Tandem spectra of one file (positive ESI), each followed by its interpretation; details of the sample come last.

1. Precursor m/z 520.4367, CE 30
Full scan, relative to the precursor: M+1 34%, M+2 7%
102.1282 : 100 C6H16N+
88.1127 : 2
85.1018 : 13 C6H13+
74.0972 : 1
60.0816 : 1
57.0708 : 1
Result: Formula only (level 4): ion C32H58NO4+; adduct uncertain. RT 13.0 min.

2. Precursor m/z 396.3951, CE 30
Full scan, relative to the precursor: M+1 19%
109.1016 : 4 C8H13+
102.1282 : 10 C6H16N+
99.0447 : 8
97.0653 : 9 C6H9O+
88.1127 : 7 C5H14N+
74.0972 : 8 C4H12N+
60.0816 : 7 C3H10N+
59.0612 : 100 C2H7N2+
57.0343 : 4
55.0551 : 4 C4H7+
Result: The ion is C24H50N3O+. Another ion of the same compound would help confirm this. RT 13.6 min.

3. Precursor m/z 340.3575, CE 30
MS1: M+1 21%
340.3574 : 46 C22H46NO+ precursor
284.2948 : 100 C18H38NO+ loss of C4H8
130.1591 : 2
102.1282 : 4 C6H16N+
Result: The ion is C22H46NO+. RT 14.0 min.

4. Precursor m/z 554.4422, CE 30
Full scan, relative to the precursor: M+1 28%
340.3211 : 100 C21H42NO2+
283.2632 : 20 C18H35O2+
123.1171 : 32 C9H15+
115.0391 : 6 C5H7O3+
102.1282 : 20 C6H16N+
102.0917 : 9 C5H12NO+
88.1127 : 8 C5H14N+
81.0705 : 6 C6H9+
68.8956 : 10
60.0816 : 6 C3H10N+
Result: The ion is C32H60NO6+. Class: Fatty Acyls. RT 13.6 min.

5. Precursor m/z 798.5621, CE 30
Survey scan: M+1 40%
184.0734 : 100 C5H15NO4P+
125.0000 : 1
104.1075 : 2
102.1281 : 3
86.0970 : 7 C5H12N+
60.0816 : 2
Result: [M+H]+ of PC 36:4;O, C44H80NO9P. RT 13.4 min.

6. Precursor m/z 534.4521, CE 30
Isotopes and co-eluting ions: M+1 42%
102.1282 : 100 C6H16N+
88.1127 : 7 C5H14N+
85.1018 : 11 C6H13+
74.0971 : 4
60.0816 : 4
57.0708 : 1
Result: Level 4: C33H60NO4+. RT 13.8 min.

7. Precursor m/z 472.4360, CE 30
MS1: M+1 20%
123.0805 : 2
123.0418 : 1
102.1282 : 100 C6H16N+
99.0446 : 2
95.0861 : 2
88.1127 : 32 C5H14N+
85.1018 : 11 C6H13+
74.0971 : 23 C4H12N+
60.0816 : 13 C3H10N+
59.0611 : 2
Result: Formula only (level 4): ion C28H58NO4+; adduct uncertain. RT 13.4 min.

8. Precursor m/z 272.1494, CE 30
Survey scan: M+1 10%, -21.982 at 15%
255.1234 : 16 C13H19O5+ loss of NH3
219.1016 : 22 C13H15O3+ loss of 2 H2O + NH3
212.2009 : 19
209.1174 : 25 C12H17O3+ loss of CH5NO2
191.1069 : 16 C12H15O2+ loss of CH7NO3
167.1069 : 63 C10H15O2+
111.0444 : 58 C6H7O2+
102.1282 : 100
99.0446 : 30 C5H7O2+
60.0817 : 31
Result: The ion is C13H22NO5+. RT 14.5 min.

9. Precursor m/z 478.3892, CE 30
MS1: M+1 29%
149.0234 : 1
102.1282 : 24
99.0446 : 2
88.1127 : 20
85.1018 : 4
74.0971 : 5
71.0863 : 4 C5H11+
60.0816 : 100
59.0612 : 4
57.0708 : 2
Result: Best ion formula, uncertain: C29H52NO4+. RT 12.8 min.

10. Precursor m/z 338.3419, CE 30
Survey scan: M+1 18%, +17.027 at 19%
338.3416 : 100 C22H44NO+ precursor
111.1171 : 45 C8H15+
109.1016 : 44 C8H13+
97.1017 : 85 C7H13+
95.0861 : 51 C7H11+
83.0862 : 78 C6H11+
81.0705 : 43 C6H9+
69.0706 : 50 C5H9+
60.0817 : 46
57.0708 : 39 C4H9+
Result: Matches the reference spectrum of FA 22:1 amide: C22H43NO, ion [M+H]+. The chain is known only by its carbons and double bonds. Class: fatty acid amide. RT 13.3 min.

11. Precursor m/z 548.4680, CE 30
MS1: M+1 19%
102.1282 : 100 C6H16N+
99.0446 : 1
88.1127 : 16 C5H14N+
85.1018 : 11 C6H13+
74.0972 : 11 C4H12N+
69.9178 : 3
60.0816 : 9 C3H10N+
59.0611 : 1
57.0707 : 2
Result: Precursor ion composition C34H62NO4+; no structure assigned. RT 14.2 min.

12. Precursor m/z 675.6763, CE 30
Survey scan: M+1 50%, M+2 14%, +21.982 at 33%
338.3416 : 96 C22H44NO+
321.3152 : 63 C22H41O+
303.3047 : 59 C22H39+
111.1172 : 61 C8H15+
97.1017 : 96 C7H13+
95.0861 : 60 C7H11+
83.0862 : 100 C6H11+
81.0705 : 52 C6H9+
69.0706 : 53 C5H9+
57.0707 : 50 C4H9+
Result: The ion is C44H87N2O2+. Class: Fatty Acyls. RT 13.6 min.

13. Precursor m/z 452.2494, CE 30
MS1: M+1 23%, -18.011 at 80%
102.1282 : 84
101.0600 : 20 C5H9O2+
99.0446 : 54 C5H7O2+
97.0652 : 32 C6H9O+
88.1127 : 56
74.0971 : 100
60.0816 : 85
59.0611 : 13
59.0499 : 12 C3H7O+
57.0343 : 30 C3H5O+
Result: Level 4: C20H38NO10+. RT 12.7 min.

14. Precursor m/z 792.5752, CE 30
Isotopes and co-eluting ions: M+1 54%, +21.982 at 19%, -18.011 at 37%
222.0889 : 1
184.0734 : 100 C5H15NO4P+
125.0000 : 2
104.1074 : 1
102.1282 : 2
86.0970 : 5 C5H12N+
69.0342 : 2
60.0816 : 2
58.0659 : 1
Result: [M+H]+ of PC 34:1;O2, C42H82NO10P. RT 14.3 min.

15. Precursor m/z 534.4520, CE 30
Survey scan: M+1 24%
116.1072 : 2
113.0600 : 2
102.1282 : 100 C6H16N+
97.0653 : 2
88.1126 : 11 C5H14N+
85.1018 : 11 C6H13+
74.0971 : 9 C4H12N+
60.0816 : 8 C3H10N+
59.0612 : 2
57.0707 : 2
Result: Formula only (level 4): ion C33H60NO4+; adduct uncertain. RT 13.3 min.

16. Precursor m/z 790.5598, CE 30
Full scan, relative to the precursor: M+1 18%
184.0734 : 100 C5H15NO4P+
125.0001 : 2
102.1281 : 2
86.0970 : 6 C5H12N+
60.0815 : 1
Result: Ion C42H81NO10P+, likely [M+H]+ of C42H80NO10P; structure open. Class: Glycerophospholipids. RT 13.2 min.

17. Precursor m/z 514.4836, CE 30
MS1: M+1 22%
123.0420 : 1
111.1173 : 1
102.1282 : 100 C6H16N+
88.1127 : 13 C5H14N+
85.1018 : 10 C6H13+
81.0707 : 1
74.0972 : 7 C4H12N+
60.0816 : 10 C3H10N+
Result: Level 4: C31H64NO4+. RT 14.1 min.

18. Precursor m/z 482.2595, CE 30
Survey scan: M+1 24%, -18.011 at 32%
441.2966 : 11
102.1282 : 100
101.0601 : 13 C5H9O2+
99.0445 : 13 C5H7O2+
97.0653 : 16 C6H9O+
88.1127 : 36
85.1018 : 6 C6H13+
74.0972 : 18
69.0375 : 22
60.0816 : 31
Result: The ion is C21H40NO11+. RT 13.2 min.

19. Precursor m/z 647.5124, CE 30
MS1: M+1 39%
184.0735 : 100 C5H15NO4P+
125.0003 : 3
104.1075 : 2
102.1282 : 2
86.0971 : 5 C5H12N+
60.0816 : 2
59.0612 : 1
Result: sphingomyelin; SM 30:1;O2; C35H71N2O6P; [M+H]+. RT 14.5 min.

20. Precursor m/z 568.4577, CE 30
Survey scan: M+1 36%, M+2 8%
568.4576 : 6 C33H62NO6+ precursor
394.3683 : 5 C25H48NO2+
368.3523 : 100 C23H46NO2+
328.3211 : 3
311.2943 : 20 C20H39O2+
123.1171 : 41 C9H15+
102.1282 : 6 C6H16N+
102.0918 : 11 C5H12NO+
81.0705 : 7 C6H9+
62.0609 : 3
Result: The ion is C33H62NO6+. Class: Fatty Acyls. RT 14.5 min.

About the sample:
Species: Homo sapiens
Instrument: Thermo Q Exactive Orbitrap
Preparation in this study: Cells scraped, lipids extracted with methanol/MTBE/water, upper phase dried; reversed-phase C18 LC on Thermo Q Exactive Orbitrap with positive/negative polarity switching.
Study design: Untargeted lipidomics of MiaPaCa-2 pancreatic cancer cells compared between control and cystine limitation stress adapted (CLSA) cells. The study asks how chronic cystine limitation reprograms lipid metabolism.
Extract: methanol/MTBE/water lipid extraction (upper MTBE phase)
Strain: MiaPaCa-2
Material: pancreatic cancer cells
Run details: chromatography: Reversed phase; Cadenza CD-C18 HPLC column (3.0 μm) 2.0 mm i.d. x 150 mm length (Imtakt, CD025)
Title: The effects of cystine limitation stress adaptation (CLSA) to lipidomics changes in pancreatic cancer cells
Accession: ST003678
